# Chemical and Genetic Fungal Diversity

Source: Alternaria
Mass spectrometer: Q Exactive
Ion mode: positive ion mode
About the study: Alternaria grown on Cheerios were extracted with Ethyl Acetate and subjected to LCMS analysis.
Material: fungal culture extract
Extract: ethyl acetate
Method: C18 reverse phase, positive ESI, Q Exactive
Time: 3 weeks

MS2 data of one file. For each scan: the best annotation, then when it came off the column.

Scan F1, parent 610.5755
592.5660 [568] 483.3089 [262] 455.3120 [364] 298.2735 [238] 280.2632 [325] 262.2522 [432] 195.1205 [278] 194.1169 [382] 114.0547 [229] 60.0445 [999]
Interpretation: C38H76NO4+; most likely C38H75NO4 as [M+H]+. No structure assigned. Eluted at 11.6 min.
Assigned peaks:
60.0445 C2H6NO+
114.0547 C5H8NO2+
194.1169 C11H16NO2+
262.2522 C18H32N+
280.2632 C18H34NO+
298.2735 C18H36NO2+
592.5660 C38H74NO3+

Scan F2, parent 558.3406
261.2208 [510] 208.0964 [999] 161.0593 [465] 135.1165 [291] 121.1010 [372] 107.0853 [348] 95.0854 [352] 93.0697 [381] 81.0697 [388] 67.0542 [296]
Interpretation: Ion formula C32H48NO7+; adduct and structure open. Eluted at 7.8 min.
Assigned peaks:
67.0542 C5H7+
81.0697 C6H9+
93.0697 C7H9+
95.0854 C7H11+
107.0853 C8H11+
135.1165 C10H15+
161.0593 C10H9O2+
208.0964 C11H14NO3+
261.2208 C18H29O+

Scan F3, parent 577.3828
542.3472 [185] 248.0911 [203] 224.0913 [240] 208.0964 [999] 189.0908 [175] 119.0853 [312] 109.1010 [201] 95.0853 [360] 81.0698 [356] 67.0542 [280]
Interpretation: C32H53N2O7+; most likely C32H49NO7 as [M+NH4]+. No structure assigned. Eluted at 8.1 min.
Assigned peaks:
67.0542 C5H7+
81.0698 C6H9+
95.0853 C7H11+
109.1010 C8H13+
119.0853 C9H11+
189.0908 C12H13O2+
208.0964 C11H14NO3+
224.0913 C11H14NO4+
248.0911 C13H14NO4+
542.3472 C32H48NO6+

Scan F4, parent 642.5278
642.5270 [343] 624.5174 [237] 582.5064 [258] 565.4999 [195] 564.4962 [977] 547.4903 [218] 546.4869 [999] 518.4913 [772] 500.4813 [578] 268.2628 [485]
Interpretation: Tentative composition C37H72NO7+. Eluted at 8.2 min.
Assigned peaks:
268.2628 C17H34NO+
500.4813 C34H62NO+
518.4913 C34H64NO2+
546.4869 C35H64NO3+
564.4962 C35H66NO4+
582.5064 C35H68NO5+
624.5174 C37H70NO6+
642.5270 C37H72NO7+ precursor

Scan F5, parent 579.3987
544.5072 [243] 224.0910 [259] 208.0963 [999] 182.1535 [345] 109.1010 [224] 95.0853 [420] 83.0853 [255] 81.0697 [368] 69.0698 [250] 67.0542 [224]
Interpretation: C32H55N2O7+; most likely C32H51NO7 as [M+NH4]+. No structure assigned. Eluted at 8.5 min.
Assigned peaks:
67.0542 C5H7+
69.0698 C5H9+
81.0697 C6H9+
83.0853 C6H11+
95.0853 C7H11+
109.1010 C8H13+
182.1535 C11H20NO+
208.0963 C11H14NO3+
224.0910 C11H14NO4+

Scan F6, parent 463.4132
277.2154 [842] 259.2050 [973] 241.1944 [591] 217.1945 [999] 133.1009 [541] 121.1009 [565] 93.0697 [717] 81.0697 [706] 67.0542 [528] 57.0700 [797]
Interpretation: Tentative composition C30H55O3+. Eluted at 9.5 min.
Assigned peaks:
57.0700 C4H9+
67.0542 C5H7+
81.0697 C6H9+
93.0697 C7H9+
133.1009 C10H13+
217.1945 C16H25+
241.1944 C18H25+
277.2154 C18H29O2+

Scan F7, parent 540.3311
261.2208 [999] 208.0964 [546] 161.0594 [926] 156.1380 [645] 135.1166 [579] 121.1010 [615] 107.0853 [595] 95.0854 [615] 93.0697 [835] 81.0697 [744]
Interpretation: Ion formula C32H46NO6+; adduct and structure open. This ion alone may not settle the call. Eluted at 7.8 min.
Assigned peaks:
81.0697 C6H9+
93.0697 C7H9+
95.0854 C7H11+
107.0853 C8H11+
135.1166 C10H15+
156.1380 C9H18NO+
161.0594 C10H9O2+
208.0964 C11H14NO3+
261.2208 C18H29O+

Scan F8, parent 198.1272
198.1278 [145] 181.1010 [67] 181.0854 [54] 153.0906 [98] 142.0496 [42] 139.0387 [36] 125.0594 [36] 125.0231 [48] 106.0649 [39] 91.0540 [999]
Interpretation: Ion formula C14H16N+; adduct and structure open. Eluted at 12.1 min.
Assigned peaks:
91.0540 C7H7+
181.1010 C14H13+
198.1278 C14H16N+ precursor

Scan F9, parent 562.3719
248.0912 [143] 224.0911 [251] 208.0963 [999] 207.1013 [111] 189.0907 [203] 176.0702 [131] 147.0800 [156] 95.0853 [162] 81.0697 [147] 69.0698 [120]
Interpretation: Ion formula C32H52NO7+; adduct and structure open. Eluted at 8.5 min.
Assigned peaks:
69.0698 C5H9+
81.0697 C6H9+
95.0853 C7H11+
147.0800 C10H11O+
176.0702 C10H10NO2+
189.0907 C12H13O2+
207.1013 C12H15O3+
208.0963 C11H14NO3+
224.0911 C11H14NO4+
248.0912 C13H14NO4+

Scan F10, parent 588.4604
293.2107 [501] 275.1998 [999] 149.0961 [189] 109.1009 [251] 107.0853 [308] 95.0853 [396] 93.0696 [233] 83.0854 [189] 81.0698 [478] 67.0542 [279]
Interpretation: Tentative composition C36H62NO5+. Eluted at 9.8 min.
Assigned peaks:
67.0542 C5H7+
81.0698 C6H9+
83.0854 C6H11+
93.0696 C7H9+
95.0853 C7H11+
107.0853 C8H11+
109.1009 C8H13+
149.0961 C10H13O+
275.1998 C18H27O2+
293.2107 C18H29O3+

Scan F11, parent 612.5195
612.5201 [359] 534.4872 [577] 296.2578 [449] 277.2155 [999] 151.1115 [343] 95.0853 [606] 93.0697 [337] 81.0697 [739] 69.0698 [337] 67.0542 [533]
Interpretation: Formula only (level 4): C36H69NO6, [M+H]+. Eluted at 10.1 min.
Assigned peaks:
67.0542 C5H7+
69.0698 C5H9+
81.0697 C6H9+
93.0697 C7H9+
95.0853 C7H11+
151.1115 C10H15O+
277.2155 C18H29O2+
296.2578 C18H34NO2+
534.4872 C34H64NO3+
612.5201 C36H70NO6+ precursor

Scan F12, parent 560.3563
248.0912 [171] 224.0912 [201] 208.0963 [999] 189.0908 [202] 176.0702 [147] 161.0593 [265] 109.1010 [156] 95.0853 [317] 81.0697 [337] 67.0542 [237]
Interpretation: Ion formula C32H50NO7+; adduct and structure open. Eluted at 8.1 min.
Assigned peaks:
67.0542 C5H7+
81.0697 C6H9+
95.0853 C7H11+
109.1010 C8H13+
161.0593 C10H9O2+
176.0702 C10H10NO2+
189.0908 C12H13O2+
208.0963 C11H14NO3+
224.0912 C11H14NO4+
248.0912 C13H14NO4+

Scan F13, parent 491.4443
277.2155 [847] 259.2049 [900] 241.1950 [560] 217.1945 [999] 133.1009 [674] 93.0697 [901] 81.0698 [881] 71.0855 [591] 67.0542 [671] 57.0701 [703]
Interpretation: C32H59O3+; most likely C32H58O3 as [M+H]+. No structure assigned. Eluted at 9.9 min.
Assigned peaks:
57.0701 C4H9+
67.0542 C5H7+
71.0855 C5H11+
81.0698 C6H9+
93.0697 C7H9+
133.1009 C10H13+
217.1945 C16H25+
241.1950 C18H25+
259.2049 C18H27O+
277.2155 C18H29O2+

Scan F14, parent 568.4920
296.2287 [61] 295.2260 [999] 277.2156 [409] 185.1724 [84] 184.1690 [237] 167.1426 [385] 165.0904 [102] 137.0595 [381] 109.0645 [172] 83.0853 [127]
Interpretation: Formula only (level 4): ion C34H66NO5+; adduct uncertain. Eluted at 10.4 min.
Assigned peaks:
83.0853 C6H11+
109.0645 C7H9O+
137.0595 C8H9O2+
165.0904 C10H13O2+
167.1426 C11H19O+
184.1690 C11H22NO+
277.2156 C18H29O2+
295.2260 C18H31O3+

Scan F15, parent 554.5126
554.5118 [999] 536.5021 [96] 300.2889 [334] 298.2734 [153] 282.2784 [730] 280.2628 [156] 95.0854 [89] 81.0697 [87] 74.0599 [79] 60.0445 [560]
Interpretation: Ion formula C34H68NO4+; adduct and structure open. Eluted at 8.6 min.
Assigned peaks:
60.0445 C2H6NO+
74.0599 C3H8NO+
81.0697 C6H9+
95.0854 C7H11+
280.2628 C18H34NO+
282.2784 C18H36NO+
298.2734 C18H36NO2+
300.2889 C18H38NO2+
536.5021 C34H66NO3+
554.5118 C34H68NO4+ precursor
